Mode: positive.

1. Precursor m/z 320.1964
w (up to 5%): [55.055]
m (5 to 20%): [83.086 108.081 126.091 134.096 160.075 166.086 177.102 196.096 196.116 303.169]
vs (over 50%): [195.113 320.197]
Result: Formula only (level 4): C17H25N3O3, [M+H]+. RT 182 s.
Peak formulas, by exact mass: 55.055 C4H7+; 83.086 C6H11+; 108.081 C7H10N+; 126.091 C7H12NO+; 134.096 C9H12N+; 160.075 C10H10NO+; 166.086 C9H12NO2+; 177.102 C10H13N2O+; 195.113 C10H15N2O2+; 196.096 C10H14NO3+; 303.169 C17H23N2O3+ (NH3 lost); 320.197 C17H26N3O3+ precursor

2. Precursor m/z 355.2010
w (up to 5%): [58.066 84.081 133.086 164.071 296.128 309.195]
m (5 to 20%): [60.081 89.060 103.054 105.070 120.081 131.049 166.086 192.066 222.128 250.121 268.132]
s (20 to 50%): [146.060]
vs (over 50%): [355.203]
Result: Ion formula C21H27N2O3+; adduct and structure open. Likely class: Carboxylic acids and derivatives. Estimated probability 0.94. RT 183 s.
Peak formulas, by exact mass: 58.066 C3H8N+; 60.081 C3H10N+; 84.081 C5H10N+; 103.054 C8H7+; 105.070 C8H9+; 120.081 C8H10N+; 131.049 C9H7O+; 146.060 C9H8NO+; 164.071 C9H10NO2+; 166.086 C9H12NO2+; 192.066 C10H10NO3+; 222.128 C16H16N+; 268.132 C17H18NO2+ (C4H9NO lost); 296.128 C18H18NO3+ (C3H9N lost); 309.195 C20H25N2O+ (CH2O2 lost); 355.203 C21H27N2O3+ precursor

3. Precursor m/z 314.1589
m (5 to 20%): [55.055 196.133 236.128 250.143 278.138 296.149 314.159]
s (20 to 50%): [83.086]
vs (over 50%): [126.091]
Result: Ion formula C15H24NO6+; adduct and structure open. Estimated probability 0.97. RT 200 s.
Peak formulas, by exact mass: 55.055 C4H7+; 83.086 C6H11+; 126.091 C7H12NO+; 196.133 C11H18NO2+; 236.128 C13H18NO3+ (C2H6O3 lost); 250.143 C14H20NO3+ (CH2O2 + H2O lost); 278.138 C15H20NO4+ (2 H2O lost); 296.149 C15H22NO5+ (H2O lost); 314.159 C15H24NO6+ precursor

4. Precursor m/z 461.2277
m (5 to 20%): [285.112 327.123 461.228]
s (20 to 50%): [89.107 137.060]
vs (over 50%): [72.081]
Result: Formula only (level 4): C24H32N2O7, [M+H]+. RT 181 s.
Peak formulas, by exact mass: 72.081 C4H10N+; 89.107 C4H13N2+; 137.060 C8H9O2+; 285.112 C17H17O4+; 327.123 C19H19O5+; 461.228 C24H33N2O7+ precursor

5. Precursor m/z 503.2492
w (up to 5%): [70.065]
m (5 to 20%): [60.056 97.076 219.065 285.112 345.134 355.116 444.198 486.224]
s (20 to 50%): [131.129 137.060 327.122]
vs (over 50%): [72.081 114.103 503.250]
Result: Likely formula C25H34N4O7 ([M+H]+, ion C25H35N4O7+). Estimated probability 0.96. RT 189 s.
Peak formulas, by exact mass: 70.065 C4H8N+; 72.081 C4H10N+; 97.076 C5H9N2+; 114.103 C5H12N3+; 131.129 C5H15N4+; 137.060 C8H9O2+; 219.065 C12H11O4+; 285.112 C17H17O4+; 327.122 C19H19O5+; 345.134 C19H21O6+; 486.224 C25H32N3O7+ (NH3 lost); 503.250 C25H35N4O7+ precursor

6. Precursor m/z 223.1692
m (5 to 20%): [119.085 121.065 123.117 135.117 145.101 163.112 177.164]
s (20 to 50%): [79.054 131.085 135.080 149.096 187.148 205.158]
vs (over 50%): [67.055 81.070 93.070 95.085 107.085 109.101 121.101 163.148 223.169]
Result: Ion formula C14H23O2+; adduct and structure open. Estimated probability 1.00. RT 193 s.
Peak formulas, by exact mass: 67.055 C5H7+; 79.054 C6H7+; 81.070 C6H9+; 93.070 C7H9+; 95.085 C7H11+; 107.085 C8H11+; 109.101 C8H13+; 119.085 C9H11+; 121.065 C8H9O+; 121.101 C9H13+; 123.117 C9H15+; 135.080 C9H11O+ (C5H12O lost); 135.117 C10H15+ (C4H8O2 lost); 145.101 C11H13+ (C3H10O2 lost); 149.096 C10H13O+ (C4H10O lost); 163.112 C11H15O+ (C3H8O lost); 163.148 C12H19+ (C2H4O2 lost); 177.164 C13H21+ (CH2O2 lost); 187.148 C14H19+ (2 H2O lost); 205.158 C14H21O+ (H2O lost); 223.169 C14H23O2+ precursor

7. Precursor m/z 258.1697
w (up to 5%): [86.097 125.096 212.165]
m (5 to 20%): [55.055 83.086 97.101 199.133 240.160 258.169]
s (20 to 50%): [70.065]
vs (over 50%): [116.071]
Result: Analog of 3-hydroxylauroyl proline (CCCCCCCCCC(O)CC(=O)N1CCCC1C(=O)O); mass difference -56.0626, -C4H8. Likely C13H23NO4, observed as [M+H]+. Probably C4H8 fewer (shorter chain); the site is not known. The scaffold is a hypothesis. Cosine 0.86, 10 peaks. RT 184 s.
Peak formulas, by exact mass: 55.055 C4H7+; 70.065 C4H8N+; 83.086 C6H11+; 97.101 C7H13+; 116.071 C5H10NO2+; 125.096 C8H13O+; 212.165 C12H22NO2+ (CH2O2 lost); 240.160 C13H22NO3+ (H2O lost); 258.169 C13H24NO4+ precursor

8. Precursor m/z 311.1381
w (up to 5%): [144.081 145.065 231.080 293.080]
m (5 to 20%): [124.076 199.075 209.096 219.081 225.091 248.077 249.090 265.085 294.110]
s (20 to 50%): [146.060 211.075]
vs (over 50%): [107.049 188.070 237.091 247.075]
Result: Ion formula C18H19N2O3+; adduct and structure open. Estimated probability 1.00. RT 192 s.
Peak formulas, by exact mass: 107.049 C7H7O+; 124.076 C7H10NO+; 144.081 C10H10N+; 145.065 C10H9O+; 146.060 C9H8NO+; 188.070 C11H10NO2+; 199.075 C13H11O2+; 209.096 C15H13O+; 211.075 C14H11O2+; 219.081 C16H11O+ (C2H8N2O2 lost); 225.091 C15H13O2+ (C3H6N2O lost); 231.080 C17H11O+ (CH8N2O2 lost); 237.091 C16H13O2+ (C2H6N2O lost); 247.075 C17H11O2+ (CH8N2O lost); 249.090 C17H13O2+ (CH6N2O lost); 265.085 C17H13O3+ (CH6N2 lost)

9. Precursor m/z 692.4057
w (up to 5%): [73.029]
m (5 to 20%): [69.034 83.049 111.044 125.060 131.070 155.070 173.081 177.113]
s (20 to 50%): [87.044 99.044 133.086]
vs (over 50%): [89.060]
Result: Likely formula C30H58O16 ([M+NH4]+, ion C30H62NO16+). Estimated probability 0.97. RT 185 s.
Peak formulas, by exact mass: 69.034 C4H5O+; 73.029 C3H5O2+; 83.049 C5H7O+; 87.044 C4H7O2+; 89.060 C4H9O2+; 99.044 C5H7O2+; 111.044 C6H7O2+; 125.060 C7H9O2+; 131.070 C6H11O3+; 133.086 C6H13O3+; 155.070 C8H11O3+; 173.081 C8H13O4+; 177.113 C8H17O4+

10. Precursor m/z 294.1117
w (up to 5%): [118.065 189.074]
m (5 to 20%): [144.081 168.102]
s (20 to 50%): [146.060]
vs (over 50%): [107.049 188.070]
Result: Ion formula probably C18H16NO3+. Estimated probability 0.57. RT 192 s.
Peak formulas, by exact mass: 107.049 C7H7O+; 118.065 C8H8N+; 144.081 C10H10N+; 146.060 C9H8NO+; 188.070 C11H10NO2+

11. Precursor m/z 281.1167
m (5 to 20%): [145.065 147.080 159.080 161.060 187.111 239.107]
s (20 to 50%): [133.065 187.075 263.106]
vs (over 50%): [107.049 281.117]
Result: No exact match. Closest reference: Enterodiol, OCC(Cc1cccc(O)c1)C(CO)Cc1cccc(O)c1 ([M+H-H2O]+ 285.1485), shifted by -4.0313 (-H4). Ion formula C18H17O3+. The link is tentative. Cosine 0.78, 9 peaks. RT 197 s.
Peak formulas, by exact mass: 107.049 C7H7O+; 133.065 C9H9O+; 145.065 C10H9O+; 147.080 C10H11O+; 159.080 C11H11O+; 263.106 C18H15O2+ (H2O lost); 281.117 C18H17O3+ precursor

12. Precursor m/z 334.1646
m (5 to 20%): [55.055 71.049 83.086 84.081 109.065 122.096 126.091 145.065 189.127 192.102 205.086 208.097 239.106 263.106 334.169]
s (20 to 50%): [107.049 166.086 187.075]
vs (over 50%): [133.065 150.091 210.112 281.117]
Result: Ion formula C18H24NO5+; adduct and structure open. Estimated probability 0.99. RT 196 s.
Peak formulas, by exact mass: 55.055 C4H7+; 71.049 C4H7O+; 83.086 C6H11+; 107.049 C7H7O+; 109.065 C7H9O+; 133.065 C9H9O+; 145.065 C10H9O+; 150.091 C9H12NO+; 166.086 C9H12NO2+; 187.075 C12H11O2+; 189.127 C13H17O+; 192.102 C11H14NO2+; 205.086 C12H13O3+; 208.097 C11H14NO3+; 210.112 C11H16NO3+; 239.106 C16H15O2+ (C2H9NO3 lost); 263.106 C18H15O2+ (H9NO3 lost); 281.117 C18H17O3+ (2 H2O + NH3 lost)

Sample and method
Species: Homo sapiens
MS platform: Q Exactive
Method: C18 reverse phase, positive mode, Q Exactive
Time: visit 2
Treatment: baseline (normal sleep)
Material: stool
Extract: ethanol-water (9:1)
Title: ONR Primary - Stool
